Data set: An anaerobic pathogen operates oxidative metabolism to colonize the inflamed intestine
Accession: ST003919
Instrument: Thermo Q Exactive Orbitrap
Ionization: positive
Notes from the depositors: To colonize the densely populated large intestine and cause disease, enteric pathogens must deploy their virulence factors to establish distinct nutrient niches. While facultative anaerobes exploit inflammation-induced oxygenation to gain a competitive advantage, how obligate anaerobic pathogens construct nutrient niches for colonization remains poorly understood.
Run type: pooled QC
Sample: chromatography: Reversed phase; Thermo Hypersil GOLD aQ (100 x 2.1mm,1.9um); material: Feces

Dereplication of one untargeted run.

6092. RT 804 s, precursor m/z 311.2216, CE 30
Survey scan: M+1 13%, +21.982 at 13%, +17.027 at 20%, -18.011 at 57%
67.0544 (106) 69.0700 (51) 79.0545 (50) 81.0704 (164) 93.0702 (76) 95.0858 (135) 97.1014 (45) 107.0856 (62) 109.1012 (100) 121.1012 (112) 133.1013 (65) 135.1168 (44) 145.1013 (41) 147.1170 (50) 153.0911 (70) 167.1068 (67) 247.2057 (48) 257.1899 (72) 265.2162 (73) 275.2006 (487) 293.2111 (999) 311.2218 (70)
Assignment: Composition C18H31O4+; not identified further. Likely class: Fatty Acyls.
Annotated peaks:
- 311.2218: C18H31O4+ (precursor)
- 293.2111: C18H29O3+ (loss of H2O)
- 275.2006: C18H27O2+ (loss of 2 H2O)
- 265.2162: C17H29O2+ (loss of CH2O2)
- 257.1899: C18H25O+ (loss of 3 H2O)
- 247.2057: C17H27O+ (loss of CH2O2 + H2O)
- 167.1068: C10H15O2+ (loss of C8H16O2)
- 153.0911: C9H13O2+ (loss of C9H18O2)
- 147.1170: C11H15+ (loss of C7H16O4)
- 145.1013: C11H13+ (loss of C7H18O4)
- 135.1168: C10H15+ (loss of C8H16O4)
- 133.1013: C10H13+ (loss of C8H18O4)
- 121.1012: C9H13+ (loss of C9H18O4)
- 109.1012: C8H13+
- 107.0856: C8H11+
- 97.1014: C7H13+
- 95.0858: C7H11+
- 93.0702: C7H9+
- 81.0704: C6H9+
- 79.0545: C6H7+
- 69.0700: C5H9+
- 67.0544: C5H7+

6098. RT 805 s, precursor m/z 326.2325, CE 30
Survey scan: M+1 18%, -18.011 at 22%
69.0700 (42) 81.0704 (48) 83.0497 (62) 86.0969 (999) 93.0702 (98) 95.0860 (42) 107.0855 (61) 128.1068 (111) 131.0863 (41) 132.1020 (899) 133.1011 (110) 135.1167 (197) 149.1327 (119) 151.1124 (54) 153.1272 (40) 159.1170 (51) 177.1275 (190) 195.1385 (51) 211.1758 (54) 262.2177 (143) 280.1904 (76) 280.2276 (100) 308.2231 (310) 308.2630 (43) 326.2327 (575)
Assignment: Composition C18H32NO4+; not identified further. Likely class: Carboxylic acids and derivatives.
Annotated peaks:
- 326.2327: C18H32NO4+ (precursor)
- 308.2231: C18H30NO3+ (loss of H2O)
- 280.2276: C17H30NO2+ (loss of CH2O2)
- 280.1904: C16H26NO3+ (loss of C2H6O)
- 262.2177: C17H28NO+ (loss of CH2O2 + H2O)
- 195.1385: C12H19O2+ (loss of C6H13NO2)
- 177.1275: C12H17O+ (loss of C6H15NO3)
- 159.1170: C12H15+ (loss of C6H17NO4)
- 153.1272: C10H17O+ (loss of C8H15NO3)
- 151.1124: C10H15O+ (loss of C8H17NO3)
- 149.1327: C11H17+ (loss of C7H15NO4)
- 135.1167: C10H15+ (loss of C8H17NO4)
- 133.1011: C10H13+ (loss of C8H19NO4)
- 132.1020: C6H14NO2+ (loss of C12H18O2)
- 131.0863: C10H11+ (loss of C8H21NO4)
- 128.1068: C7H14NO+ (loss of C11H18O3)
- 107.0855: C8H11+
- 95.0860: C7H11+
- 93.0702: C7H9+
- 86.0969: C5H12N+
- 83.0497: C5H7O+
- 81.0704: C6H9+
- 69.0700: C5H9+

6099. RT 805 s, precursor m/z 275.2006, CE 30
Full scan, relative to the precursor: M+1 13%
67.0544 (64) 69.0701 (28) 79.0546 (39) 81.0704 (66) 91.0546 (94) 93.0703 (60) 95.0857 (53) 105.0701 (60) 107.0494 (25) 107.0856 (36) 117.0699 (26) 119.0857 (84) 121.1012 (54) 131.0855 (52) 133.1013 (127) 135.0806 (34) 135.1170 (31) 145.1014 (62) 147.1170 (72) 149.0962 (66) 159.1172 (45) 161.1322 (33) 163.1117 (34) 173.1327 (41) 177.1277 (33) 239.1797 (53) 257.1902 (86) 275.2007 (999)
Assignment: Composition C18H27O2+; not identified further. Likely class: Fatty Acyls. Possibly formed in the source. Co-elutes with 6092, which gives this ion as a fragment: possibly formed in the source.
Annotated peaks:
- 275.2007: C18H27O2+ (precursor)
- 257.1902: C18H25O+ (loss of H2O)
- 239.1797: C18H23+ (loss of 2 H2O)
- 177.1277: C12H17O+ (loss of C6H10O)
- 173.1327: C13H17+ (loss of C5H10O2)
- 163.1117: C11H15O+ (loss of C7H12O)
- 161.1322: C12H17+ (loss of C6H10O2)
- 159.1172: C12H15+ (loss of C6H12O2)
- 149.0962: C10H13O+ (loss of C8H14O)
- 147.1170: C11H15+ (loss of C7H12O2)
- 145.1014: C11H13+ (loss of C7H14O2)
- 135.1170: C10H15+ (loss of C8H12O2)
- 135.0806: C9H11O+ (loss of C9H16O)
- 133.1013: C10H13+ (loss of C8H14O2)
- 131.0855: C10H11+ (loss of C8H16O2)
- 121.1012: C9H13+ (loss of C9H14O2)
- 119.0857: C9H11+ (loss of C9H16O2)
- 117.0699: C9H9+ (loss of C9H18O2)
- 107.0856: C8H11+ (loss of C10H16O2)
- 107.0494: C7H7O+ (loss of C11H20O)
- 105.0701: C8H9+ (loss of C10H18O2)
- 95.0857: C7H11+ (loss of C11H16O2)
- 93.0703: C7H9+ (loss of C11H18O2)
- 91.0546: C7H7+ (loss of C11H20O2)
- 81.0704: C6H9+ (loss of C12H18O2)
- 79.0546: C6H7+ (loss of C12H20O2)
- 69.0701: C5H9+
- 67.0544: C5H7+

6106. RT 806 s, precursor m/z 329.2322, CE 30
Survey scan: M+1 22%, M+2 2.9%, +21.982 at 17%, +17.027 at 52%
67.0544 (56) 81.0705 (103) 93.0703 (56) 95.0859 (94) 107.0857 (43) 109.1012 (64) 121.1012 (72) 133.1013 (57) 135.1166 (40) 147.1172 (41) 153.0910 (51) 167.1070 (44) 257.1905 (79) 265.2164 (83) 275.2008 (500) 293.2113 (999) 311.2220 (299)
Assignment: Composition C18H33O5+; not identified further. Likely class: Fatty Acyls.
Annotated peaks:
- 311.2220: C18H31O4+ (loss of H2O)
- 293.2113: C18H29O3+ (loss of 2 H2O)
- 275.2008: C18H27O2+ (loss of 3 H2O)
- 265.2164: C17H29O2+ (loss of CH2O2 + H2O)
- 257.1905: C18H25O+ (loss of H8O4)
- 167.1070: C10H15O2+ (loss of C8H18O3)
- 153.0910: C9H13O2+ (loss of C9H20O3)
- 147.1172: C11H15+ (loss of C7H18O5)
- 135.1166: C10H15+ (loss of C8H18O5)
- 133.1013: C10H13+ (loss of C8H20O5)
- 121.1012: C9H13+
- 109.1012: C8H13+
- 107.0857: C8H11+
- 95.0859: C7H11+
- 93.0703: C7H9+
- 81.0705: C6H9+
- 67.0544: C5H7+

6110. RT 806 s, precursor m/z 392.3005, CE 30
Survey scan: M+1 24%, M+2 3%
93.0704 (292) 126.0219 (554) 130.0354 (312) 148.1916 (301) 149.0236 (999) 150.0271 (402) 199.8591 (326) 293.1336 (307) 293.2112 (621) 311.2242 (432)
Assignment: Unknown.

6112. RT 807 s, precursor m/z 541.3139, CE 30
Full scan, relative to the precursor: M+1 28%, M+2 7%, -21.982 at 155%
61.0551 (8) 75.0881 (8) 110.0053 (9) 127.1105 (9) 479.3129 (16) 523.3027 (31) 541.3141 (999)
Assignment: Composition C30H46NaO7+; not identified further.
Annotated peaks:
- 541.3141: C30H46NaO7+ (precursor)
- 523.3027: C30H44NaO6+ (loss of H2O)
- 479.3129: C29H44NaO4+ (loss of CH2O3)
Ranked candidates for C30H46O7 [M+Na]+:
- 0.30 Cucurbitacin F, CC(C)(O)C=CC(=O)C(C)(O)C1C(O)CC2(C)C3CC=C4C(CC(O)C(O)C4(C)C)C3(C)C(=O)CC12C
- 0.70 other

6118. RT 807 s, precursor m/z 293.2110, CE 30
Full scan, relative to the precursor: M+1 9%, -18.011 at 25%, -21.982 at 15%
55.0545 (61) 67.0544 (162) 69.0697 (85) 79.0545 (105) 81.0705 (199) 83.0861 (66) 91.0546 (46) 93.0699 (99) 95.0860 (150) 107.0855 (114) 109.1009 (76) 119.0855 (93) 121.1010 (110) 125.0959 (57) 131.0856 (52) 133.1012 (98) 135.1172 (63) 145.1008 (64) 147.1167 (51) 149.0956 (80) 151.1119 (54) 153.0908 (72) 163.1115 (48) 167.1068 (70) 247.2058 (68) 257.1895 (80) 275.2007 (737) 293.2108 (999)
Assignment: Composition C18H29O3+; not identified further. Likely class: Fatty Acyls. Co-elutes with 6092, which gives this ion as a fragment: possibly formed in the source.
Annotated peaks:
- 293.2108: C18H29O3+ (precursor)
- 275.2007: C18H27O2+ (loss of H2O)
- 257.1895: C18H25O+ (loss of 2 H2O)
- 247.2058: C17H27O+ (loss of CH2O2)
- 167.1068: C10H15O2+ (loss of C8H14O)
- 163.1115: C11H15O+ (loss of C7H14O2)
- 153.0908: C9H13O2+ (loss of C9H16O)
- 151.1119: C10H15O+ (loss of C8H14O2)
- 149.0956: C10H13O+ (loss of C8H16O2)
- 147.1167: C11H15+ (loss of C7H14O3)
- 145.1008: C11H13+ (loss of C7H16O3)
- 135.1172: C10H15+ (loss of C8H14O3)
- 133.1012: C10H13+ (loss of C8H16O3)
- 131.0856: C10H11+ (loss of C8H18O3)
- 125.0959: C8H13O+ (loss of C10H16O2)
- 121.1010: C9H13+ (loss of C9H16O3)
- 119.0855: C9H11+ (loss of C9H18O3)
- 109.1009: C8H13+ (loss of C10H16O3)
- 107.0855: C8H11+ (loss of C10H18O3)
- 95.0860: C7H11+ (loss of C11H18O3)
- 93.0699: C7H9+
- 91.0546: C7H7+
- 83.0861: C6H11+
- 81.0705: C6H9+
- 79.0545: C6H7+
- 69.0697: C5H9+
- 67.0544: C5H7+
- 55.0545: C4H7+

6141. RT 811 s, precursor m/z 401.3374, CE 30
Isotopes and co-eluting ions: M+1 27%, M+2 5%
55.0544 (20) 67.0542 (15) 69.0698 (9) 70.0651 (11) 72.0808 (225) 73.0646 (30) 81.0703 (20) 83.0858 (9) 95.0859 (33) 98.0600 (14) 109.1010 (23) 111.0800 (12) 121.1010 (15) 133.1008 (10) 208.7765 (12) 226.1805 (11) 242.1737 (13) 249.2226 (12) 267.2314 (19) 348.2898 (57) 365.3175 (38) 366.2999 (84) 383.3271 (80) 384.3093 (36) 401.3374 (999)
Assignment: Ion C22H45N2O4+, likely [M+H]+ of C22H44N2O4; structure open.
Annotated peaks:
- 401.3374: C22H45N2O4+ (precursor)
- 383.3271: C22H43N2O3+ (loss of H2O)
- 366.2999: C22H40NO3+ (loss of H2O + NH3)
- 365.3175: C22H41N2O2+ (loss of 2 H2O)
- 348.2898: C22H38NO2+ (loss of 2 H2O + NH3)
- 267.2314: C17H31O2+ (loss of C5H14N2O2)
- 226.1805: C13H24NO2+ (loss of C9H21NO2)
- 133.1008: C10H13+
- 121.1010: C9H13+
- 111.0800: C7H11O+
- 109.1010: C8H13+
- 98.0600: C5H8NO+
- 95.0859: C7H11+
- 83.0858: C6H11+
- 81.0703: C6H9+
- 73.0646: C4H9O+
- 72.0808: C4H10N+
- 70.0651: C4H8N+
- 69.0698: C5H9+
- 67.0542: C5H7+
- 55.0544: C4H7+

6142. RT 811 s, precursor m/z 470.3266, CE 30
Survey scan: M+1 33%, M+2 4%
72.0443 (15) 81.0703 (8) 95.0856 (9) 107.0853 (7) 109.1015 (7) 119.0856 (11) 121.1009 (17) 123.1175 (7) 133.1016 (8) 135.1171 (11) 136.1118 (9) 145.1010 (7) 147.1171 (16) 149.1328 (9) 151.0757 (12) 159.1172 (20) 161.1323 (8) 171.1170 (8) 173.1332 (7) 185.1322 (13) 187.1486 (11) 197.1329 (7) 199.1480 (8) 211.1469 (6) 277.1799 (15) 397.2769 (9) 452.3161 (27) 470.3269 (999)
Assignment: Composition C29H44NO4+; not identified further.
Annotated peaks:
- 470.3269: C29H44NO4+ (precursor)
- 452.3161: C29H42NO3+ (loss of H2O)
- 397.2769: C29H35N+•
- 277.1799: C17H25O3+ (loss of C12H19NO)
- 199.1480: C15H19+
- 197.1329: C15H17+
- 187.1486: C14H19+
- 185.1322: C14H17+
- 173.1332: C13H17+
- 171.1170: C13H15+
- 161.1323: C12H17+
- 159.1172: C12H15+
- 151.0757: C9H11O2+
- 149.1328: C11H17+
- 147.1171: C11H15+
- 145.1010: C11H13+
- 136.1118: C9H14N+
- 135.1171: C10H15+
- 133.1016: C10H13+
- 123.1175: C9H15+
- 121.1009: C9H13+
- 119.0856: C9H11+
- 109.1015: C8H13+
- 107.0853: C8H11+
- 95.0856: C7H11+
- 81.0703: C6H9+
- 72.0443: C3H6NO+

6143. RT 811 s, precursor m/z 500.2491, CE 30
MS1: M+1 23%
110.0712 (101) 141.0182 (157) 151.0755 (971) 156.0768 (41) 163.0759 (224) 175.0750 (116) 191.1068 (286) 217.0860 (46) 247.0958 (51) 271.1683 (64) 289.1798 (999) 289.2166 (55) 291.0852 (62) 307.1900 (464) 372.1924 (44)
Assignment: Ion C24H38NO10+, likely [M+NH4]+ of C24H34O10; structure open.
Annotated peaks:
- 307.1900: C18H27O4+ (loss of C6H11NO6)
- 289.2166: C19H29O2+
- 289.1798: C18H25O3+
- 247.0958: C14H15O4+
- 217.0860: C13H13O3+
- 191.1068: C12H15O2+
- 175.0750: C11H11O2+
- 163.0759: C10H11O2+
- 151.0755: C9H11O2+
- 141.0182: C6H5O4+

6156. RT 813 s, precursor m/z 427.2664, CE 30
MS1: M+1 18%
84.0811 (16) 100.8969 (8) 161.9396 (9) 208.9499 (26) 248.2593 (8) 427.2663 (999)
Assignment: Unassigned.

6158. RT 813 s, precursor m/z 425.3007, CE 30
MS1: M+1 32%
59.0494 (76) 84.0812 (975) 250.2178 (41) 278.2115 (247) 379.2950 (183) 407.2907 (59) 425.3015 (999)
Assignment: Composition C23H41N2O5+; not identified further.
Annotated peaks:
- 425.3015: C23H41N2O5+ (precursor)
- 407.2907: C23H39N2O4+ (loss of H2O)
- 379.2950: C22H39N2O3+ (loss of CH2O2)
- 278.2115: C17H28NO2+ (loss of C6H13NO3)
- 84.0812: C5H10N+
- 59.0494: C3H7O+

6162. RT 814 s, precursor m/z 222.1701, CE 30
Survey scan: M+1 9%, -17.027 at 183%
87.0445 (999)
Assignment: Composition C10H24NO4+; not identified further.
Annotated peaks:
- 87.0445: C4H7O2+ (loss of C6H17NO2)

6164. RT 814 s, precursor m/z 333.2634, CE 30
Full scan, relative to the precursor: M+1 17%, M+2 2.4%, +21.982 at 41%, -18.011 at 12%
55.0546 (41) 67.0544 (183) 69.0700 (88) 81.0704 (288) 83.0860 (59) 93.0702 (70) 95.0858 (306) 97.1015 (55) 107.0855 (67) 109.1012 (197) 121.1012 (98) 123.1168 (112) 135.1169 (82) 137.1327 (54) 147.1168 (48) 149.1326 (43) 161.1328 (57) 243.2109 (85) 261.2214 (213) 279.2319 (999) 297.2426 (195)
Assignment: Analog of 13,14-dihydro Prostaglandin F1-alpha (CCCCCC(O)CCC1C(O)CC(O)C1CCCCCCC(=O)O); mass difference -26.0157, -C2H2. Ion C18H37O5+, neutral C18H36O5. Reads as C2H2 fewer. The link is tentative.
Annotated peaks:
- 297.2426: C18H33O3+ (loss of 2 H2O)
- 279.2319: C18H31O2+ (loss of 3 H2O)
- 261.2214: C18H29O+ (loss of H8O4)
- 243.2109: C18H27+ (loss of H10O5)
- 161.1328: C12H17+ (loss of C6H20O5)
- 149.1326: C11H17+ (loss of C7H20O5)
- 147.1168: C11H15+ (loss of C7H22O5)
- 137.1327: C10H17+ (loss of C8H20O5)
- 135.1169: C10H15+ (loss of C8H22O5)
- 123.1168: C9H15+
- 121.1012: C9H13+
- 109.1012: C8H13+
- 107.0855: C8H11+
- 97.1015: C7H13+
- 95.0858: C7H11+
- 93.0702: C7H9+
- 83.0860: C6H11+
- 81.0704: C6H9+
- 69.0700: C5H9+
- 67.0544: C5H7+
- 55.0546: C4H7+

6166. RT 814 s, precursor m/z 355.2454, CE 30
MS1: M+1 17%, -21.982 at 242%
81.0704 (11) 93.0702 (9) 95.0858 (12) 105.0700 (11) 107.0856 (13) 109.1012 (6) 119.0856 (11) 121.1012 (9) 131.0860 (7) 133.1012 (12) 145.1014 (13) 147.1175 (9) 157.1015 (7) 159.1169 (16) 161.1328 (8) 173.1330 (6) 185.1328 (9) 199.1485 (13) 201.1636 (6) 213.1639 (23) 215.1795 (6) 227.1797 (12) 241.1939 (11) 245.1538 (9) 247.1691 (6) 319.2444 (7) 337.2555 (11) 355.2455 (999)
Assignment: Ion C18H36NaO5+, likely [M+Na]+ of C18H36O5; structure open. Likely class: Fatty Acyls. Another ion of the same compound would help confirm this.
Annotated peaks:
- 355.2455: C18H36NaO5+ (precursor)
- 227.1797: C17H23+ (loss of CH13NaO5)
- 215.1795: C16H23+ (loss of C2H13NaO5)
- 213.1639: C16H21+ (loss of C2H15NaO5)
- 201.1636: C15H21+ (loss of C3H15NaO5)
- 199.1485: C15H19+ (loss of C3H17NaO5)
- 185.1328: C14H17+ (loss of C4H19NaO5)
- 173.1330: C13H17+ (loss of C5H19NaO5)
- 161.1328: C12H17+ (loss of C6H19NaO5)
- 159.1169: C12H15+ (loss of C6H21NaO5)
- 157.1015: C12H13+ (loss of C6H23NaO5)
- 147.1175: C11H15+
- 145.1014: C11H13+
- 133.1012: C10H13+
- 131.0860: C10H11+
- 121.1012: C9H13+
- 119.0856: C9H11+
- 109.1012: C8H13+
- 107.0856: C8H11+
- 105.0700: C8H9+
- 95.0858: C7H11+
- 93.0702: C7H9+
- 81.0704: C6H9+

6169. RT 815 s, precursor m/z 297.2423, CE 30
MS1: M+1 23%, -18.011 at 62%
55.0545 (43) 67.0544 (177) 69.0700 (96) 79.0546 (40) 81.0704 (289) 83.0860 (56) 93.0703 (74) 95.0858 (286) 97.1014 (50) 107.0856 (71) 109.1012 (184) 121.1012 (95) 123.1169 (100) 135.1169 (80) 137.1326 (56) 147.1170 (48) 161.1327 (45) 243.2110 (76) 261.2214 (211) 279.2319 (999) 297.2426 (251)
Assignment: Composition C18H33O3+; not identified further.
Annotated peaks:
- 297.2426: C18H33O3+ (precursor)
- 279.2319: C18H31O2+ (loss of H2O)
- 261.2214: C18H29O+ (loss of 2 H2O)
- 243.2110: C18H27+ (loss of 3 H2O)
- 161.1327: C12H17+ (loss of C6H16O3)
- 147.1170: C11H15+ (loss of C7H18O3)
- 137.1326: C10H17+ (loss of C8H16O3)
- 135.1169: C10H15+ (loss of C8H18O3)
- 123.1169: C9H15+ (loss of C9H18O3)
- 121.1012: C9H13+ (loss of C9H20O3)
- 109.1012: C8H13+ (loss of C10H20O3)
- 107.0856: C8H11+ (loss of C10H22O3)
- 97.1014: C7H13+
- 95.0858: C7H11+
- 93.0703: C7H9+
- 83.0860: C6H11+
- 81.0704: C6H9+
- 79.0546: C6H7+
- 69.0700: C5H9+
- 67.0544: C5H7+
- 55.0545: C4H7+

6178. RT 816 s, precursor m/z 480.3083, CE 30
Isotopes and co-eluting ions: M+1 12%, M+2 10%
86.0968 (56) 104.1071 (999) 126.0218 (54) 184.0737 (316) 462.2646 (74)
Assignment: Level 3: LPC 15:1 | C23H46NO7P | [M+H]+.
Annotated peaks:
- 184.0737: C5H15NO4P+
- 104.1071: C5H14NO+
- 86.0968: C5H12N+

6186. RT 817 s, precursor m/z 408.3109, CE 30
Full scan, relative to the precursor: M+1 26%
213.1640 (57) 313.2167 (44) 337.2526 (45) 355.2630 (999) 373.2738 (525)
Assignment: Composition C24H42NO4+; not identified further. Likely class: Steroids and steroid derivatives.
Annotated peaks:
- 373.2738: C24H37O3+ (loss of H2O + NH3)
- 355.2630: C24H35O2+ (loss of 2 H2O + NH3)
- 337.2526: C24H33O+ (loss of H9NO3)
- 313.2167: C21H29O2+ (loss of C3H13NO2)
- 213.1640: C16H21+ (loss of C8H21NO4)

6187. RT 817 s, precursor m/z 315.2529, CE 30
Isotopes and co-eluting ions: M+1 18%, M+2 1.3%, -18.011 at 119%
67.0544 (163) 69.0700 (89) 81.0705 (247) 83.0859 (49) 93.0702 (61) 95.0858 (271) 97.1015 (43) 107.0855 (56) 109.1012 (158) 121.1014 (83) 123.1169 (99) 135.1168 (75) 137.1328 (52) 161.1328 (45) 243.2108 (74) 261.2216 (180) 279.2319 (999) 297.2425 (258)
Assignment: Composition C18H35O4+; not identified further.
Annotated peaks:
- 297.2425: C18H33O3+ (loss of H2O)
- 279.2319: C18H31O2+ (loss of 2 H2O)
- 261.2216: C18H29O+ (loss of 3 H2O)
- 243.2108: C18H27+ (loss of H8O4)
- 161.1328: C12H17+ (loss of C6H18O4)
- 137.1328: C10H17+ (loss of C8H18O4)
- 135.1168: C10H15+ (loss of C8H20O4)
- 123.1169: C9H15+ (loss of C9H20O4)
- 121.1014: C9H13+ (loss of C9H22O4)
- 109.1012: C8H13+
- 107.0855: C8H11+
- 97.1015: C7H13+
- 95.0858: C7H11+
- 93.0702: C7H9+
- 83.0859: C6H11+
- 81.0705: C6H9+
- 69.0700: C5H9+
- 67.0544: C5H7+

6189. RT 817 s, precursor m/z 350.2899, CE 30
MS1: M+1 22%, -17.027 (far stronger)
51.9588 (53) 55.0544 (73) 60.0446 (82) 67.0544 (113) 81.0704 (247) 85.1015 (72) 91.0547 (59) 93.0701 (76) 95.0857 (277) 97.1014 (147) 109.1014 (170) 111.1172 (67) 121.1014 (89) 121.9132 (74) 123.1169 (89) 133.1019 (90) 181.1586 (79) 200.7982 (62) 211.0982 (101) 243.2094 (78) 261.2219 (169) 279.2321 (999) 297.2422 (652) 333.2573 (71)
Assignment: Ion C18H40NO5+, likely [M+NH4]+ of C18H36O5; structure open. Likely class: Fatty Acyls.
Annotated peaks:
- 297.2422: C18H33O3+ (loss of 2 H2O + NH3)
- 279.2321: C18H31O2+ (loss of H9NO3)
- 261.2219: C18H29O+ (loss of H11NO4)
- 181.1586: C12H21O+ (loss of C6H19NO4)
- 133.1019: C10H13+
- 123.1169: C9H15+
- 121.1014: C9H13+
- 111.1172: C8H15+
- 109.1014: C8H13+
- 97.1014: C7H13+
- 95.0857: C7H11+
- 93.0701: C7H9+
- 91.0547: C7H7+
- 85.1015: C6H13+
- 81.0704: C6H9+
- 67.0544: C5H7+
- 55.0544: C4H7+
Ranked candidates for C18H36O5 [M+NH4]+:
- 0.19 Isophloionolic acid, O=C(O)CCCCCCCC(O)C(O)CCCCCCCCO
- 0.81 other
